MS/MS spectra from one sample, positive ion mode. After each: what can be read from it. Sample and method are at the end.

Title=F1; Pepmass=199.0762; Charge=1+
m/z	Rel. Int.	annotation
64.036	4
73.049	5
89.945	6
100.967	5
104.931	4
105.034	24	C7H5O+ loss of C6H6O
107.087	5
111.119	5
134.162	4
143.086	37	C11H11+ loss of C2O2
145.846	4
153.071	39	C12H9+ loss of CH2O2
158.004	59
171.081	100	C12H11O+ loss of CO
172.085	8
176.014	22
199.076	8	C13H11O2+ (precursor)
Assignment: Likely formula C13H10O2 ([M+H]+, ion C13H11O2+). RT 16.9 min.
Ranked candidates for C13H10O2 [M+H]+: 3-(2-Furanyl)-2-phenyl-2-propenal, O=CC(=Cc1ccco1)c1ccccc1 19% | 3-phenoxybenzaldehyde, O=Cc1cccc(Oc2ccccc2)c1 7% | something else 74%

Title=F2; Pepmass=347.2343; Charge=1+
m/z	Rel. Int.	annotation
89.945	2
91.103	1
101.076	1
103.935	2
105.868	1
116.051	1
127.072	1
130.066	1
132.081	3
142.047	1
188.144	19	C13H18N+ loss of C7H13NO3
189.147	2
209.152	1
234.150	100	C14H20NO2+ loss of C6H11NO
235.153	8
284.067	6
301.230	3
302.021	6
325.850	1
329.662	2
333.152	2
335.202	2
Assignment: Likely formula C20H30N2O3 ([M+H]+, ion C20H31N2O3+). RT 17.0 min.
Ranked candidates for C20H30N2O3 [M+H]+: CC(C)CC(NC(Cc1ccccc1)C(=O)N1CCCCC1)C(=O)O (in silico) 11% | something else 89%

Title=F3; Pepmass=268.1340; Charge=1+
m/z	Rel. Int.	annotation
71.001	1
89.946	2
120.081	28	C8H10N+ loss of C9H8O2
123.136	1
126.990	1
130.066	26	C9H8N+ loss of C8H10O2
138.012	1
151.866	1
173.054	1
176.071	7	C10H10NO2+ loss of C7H8
183.103	1
205.102	7	C16H13+ loss of CH5NO2
222.129	100	C16H16N+ loss of CH2O2
223.132	3
232.174	1
237.130	1
240.139	12	C16H18NO+ loss of CO
244.015	1
250.001	2
257.191	1
Assignment: Likely formula C17H17NO2 ([M+H]+, ion C17H18NO2+). RT 17.4 min.
Ranked candidates for C17H17NO2 [M+H]+: 2-(1,3-dihydroisoindol-2-yl)-3-phenylpropanoic acid, O=C(O)C(Cc1ccccc1)N1Cc2ccccc2C1 17% | 1-benzyl-1,2,3,4-tetrahydroisoquinoline-3-carboxylic acid, O=C(O)C1Cc2ccccc2C(Cc2ccccc2)N1 6% | O=C(O)C(Cc1ccccc1)NC=Cc1ccccc1 (in silico) 3% | something else 74%

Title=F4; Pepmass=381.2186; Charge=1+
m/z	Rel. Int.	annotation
130.066	2
132.082	1
143.087	1
188.144	41	C13H18N+ loss of C10H11NO3
189.148	5
222.129	4
234.150	2
268.134	100	C17H18NO2+ loss of C6H11NO
269.138	15
284.068	2
335.213	3
336.217	1
Assignment: Likely formula C23H28N2O3 ([M+H]+, ion C23H29N2O3+). Likely class: Carboxylic acids and derivatives. RT 17.5 min.

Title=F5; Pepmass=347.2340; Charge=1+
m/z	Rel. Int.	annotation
188.144	17	C13H18N+ loss of C7H13NO3
189.147	2
234.150	100	C14H20NO2+ loss of C6H11NO
235.153	14
284.067	1
301.229	2
Assignment: Likely formula C20H30N2O3 ([M+H]+, ion C20H31N2O3+). Likely class: Carboxylic acids and derivatives. RT 17.8 min.
Ranked candidates for C20H30N2O3 [M+H]+: CC(C)CC(NC(Cc1ccccc1)C(=O)N1CCCCC1)C(=O)O (in silico) 11% | something else 89%

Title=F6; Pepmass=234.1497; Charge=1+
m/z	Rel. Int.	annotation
57.037	1
64.052	2
64.090	1
71.924	2
77.946	2
86.097	7	C5H12N+ loss of C9H8O2
89.948	3
105.070	7	C8H9+ loss of C6H11NO2
119.074	2
132.081	30	C9H10N+ loss of C5H10O2
133.085	2
133.985	2
134.821	2
157.875	2
163.941	2
171.937	2
175.201	2
178.087	20	C10H12NO2+ loss of C4H8
188.144	100	C13H18N+ loss of CH2O2
189.147	10
206.155	21	C13H20NO+ loss of CO
207.158	2
211.912	2
220.196	2
Assignment: Ion formula C14H20NO2+; adduct and structure open. RT 17.8 min.

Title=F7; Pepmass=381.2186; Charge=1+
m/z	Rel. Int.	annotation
119.987	1
125.911	1
130.066	2
130.143	2
131.078	1
135.034	1
148.027	1
173.822	1
176.823	1
183.061	2
183.999	1
188.144	41	C13H18N+ loss of C10H11NO3
189.147	4
192.122	1
218.160	1
222.129	3
227.002	1
234.150	3
250.087	4
268.134	100	C17H18NO2+ loss of C6H11NO
269.137	8
272.166	1
284.067	5
329.672	2
335.181	2
335.212	2
349.266	2
373.459	2
Assignment: Likely formula C23H28N2O3 ([M+H]+, ion C23H29N2O3+). Likely class: Carboxylic acids and derivatives. RT 18.2 min.

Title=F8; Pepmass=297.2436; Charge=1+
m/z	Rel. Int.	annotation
81.070	3
95.086	7	C7H11+
107.086	3
121.101	5	C9H13+ loss of C9H20O3
123.117	3
131.086	3
133.102	6	C10H13+ loss of C8H20O3
135.117	5	C10H15+ loss of C8H18O3
137.133	2
145.101	3
147.117	15	C11H15+ loss of C7H18O3
149.096	3
149.133	14	C11H17+ loss of C7H16O3
151.112	5	C10H15O+ loss of C8H18O2
151.148	3
159.117	3
161.133	5	C12H17+ loss of C6H16O3
163.112	4	C11H15O+ loss of C7H18O2
163.148	23	C12H19+ loss of C6H14O3
165.128	23	C11H17O+ loss of C7H16O2
167.143	7	C11H19O+ loss of C7H14O2
173.133	12
177.128	3
179.143	3
181.159	12	C12H21O+ loss of C6H12O2
185.049	3
187.148	4
191.143	3
203.059	12
209.154	6	C13H21O2+ loss of C5H12O
223.169	4
233.226	12	C17H29+ loss of CH2O2 + H2O
243.211	50	C18H27+ loss of 3 H2O
251.236	4
261.221	100	C18H29O+ loss of 2 H2O
284.065	6
Assignment: Ion formula C18H33O3+; adduct and structure open. RT 19.0 min.

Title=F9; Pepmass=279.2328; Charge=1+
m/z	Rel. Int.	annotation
81.070	7	C6H9+ loss of C12H22O2
91.054	10	C7H7+ loss of C11H24O2
95.086	22	C7H11+ loss of C11H20O2
105.070	6	C8H9+ loss of C10H22O2
109.101	11	C8H13+ loss of C10H18O2
121.101	11	C9H13+ loss of C9H18O2
123.117	10	C9H15+ loss of C9H16O2
131.086	9	C10H11+ loss of C8H20O2
133.101	22	C10H13+ loss of C8H18O2
135.117	11	C10H15+ loss of C8H16O2
137.133	8	C10H17+ loss of C8H14O2
145.101	7	C11H13+ loss of C7H18O2
147.117	31	C11H15+ loss of C7H16O2
149.024	38
149.096	9	C10H13O+ loss of C8H18O
149.133	30	C11H17+ loss of C7H14O2
151.112	6	C10H15O+ loss of C8H16O
153.128	7	C10H17O+ loss of C8H14O
159.117	13
161.132	13	C12H17+ loss of C6H14O2
163.112	11	C11H15O+ loss of C7H16O
163.148	35	C12H19+ loss of C6H12O2
165.128	40	C11H17O+ loss of C7H14O
167.143	10	C11H19O+ loss of C7H12O
173.133	30
175.148	8	C13H19+ loss of C5H12O2
177.128	8	C12H17O+ loss of C6H14O
177.163	10	C13H21+ loss of C5H10O2
179.143	7	C12H19O+ loss of C6H12O
181.159	30	C12H21O+ loss of C6H10O
187.149	11
191.143	9	C13H19O+ loss of C5H12O
209.154	16	C13H21O2+ loss of C5H10
223.169	13	C14H23O2+ loss of C4H8
233.226	30	C17H29+ loss of CH2O2
243.211	100	C18H27+ loss of 2 H2O
Assignment: Ion formula C18H31O2+; adduct and structure open. RT 19.1 min.

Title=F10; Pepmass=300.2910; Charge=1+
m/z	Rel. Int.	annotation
72.929	6
89.948	10
95.086	6	C7H11+
109.101	9	C8H13+ loss of C10H25NO2
118.161	6
142.899	6
147.025	5
189.024	5
198.235	6
211.207	9	C14H27O+ loss of C4H11NO
233.958	5
244.224	6
246.106	6
252.269	100	C17H34N+ loss of CH4O2
264.269	79	C18H34N+ loss of 2 H2O
265.253	20	C18H33O+ loss of H2O + NH3
284.067	19
289.680	7
Assignment: Likely formula C18H37NO2 ([M+H]+, ion C18H38NO2+). RT 20.6 min.

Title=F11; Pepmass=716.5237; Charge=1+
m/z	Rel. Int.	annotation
234.802	4
257.297	5
260.139	5
263.230	4
284.067	19
307.016	5
389.700	6
389.749	10
436.948	5
464.823	5
538.323	5
557.066	4
575.505	100	C37H67O4+ loss of C2H8NO4P
589.852	5
634.362	5
645.973	10
Assignment: phosphatidylethanolamine; PE 34:2; C39H74NO8P; [M+H]+. RT 26.9 min.

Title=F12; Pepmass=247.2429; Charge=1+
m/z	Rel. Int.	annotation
67.067	6
67.986	5
81.070	14	C6H9+ loss of C12H22
87.938	5
89.952	10
93.070	10	C7H9+ loss of C11H22
95.086	20	C7H11+ loss of C11H20
101.061	5
107.086	16	C8H11+ loss of C10H20
109.102	21	C8H13+ loss of C10H18
121.102	38	C9H13+ loss of C9H18
123.117	10	C9H15+ loss of C9H16
125.912	6
125.922	7
126.897	7
135.117	88	C10H15+ loss of C8H16
137.133	7	C10H17+ loss of C8H14
149.133	100	C11H17+ loss of C7H14
151.149	21	C11H19+ loss of C7H12
163.149	86	C12H19+ loss of C6H12
165.164	21	C12H21+ loss of C6H10
177.165	83	C13H21+ loss of C5H10
191.180	53	C14H23+ loss of C4H8
205.196	19	C15H25+ loss of C3H6
219.212	11
244.937	6
Assignment: Ion formula C18H31+; adduct and structure open. May be an in-source fragment. RT 30.0 min.

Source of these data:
Species: Pseudomonas
Preparation in this study: Bacterial isolates cultured, extracted, and analysed by LC-MS on a Thermo Exactive mass spectrometer with Dionex UltiMate 3000 U-HPLC.
Sample: strain: KRD198
Study: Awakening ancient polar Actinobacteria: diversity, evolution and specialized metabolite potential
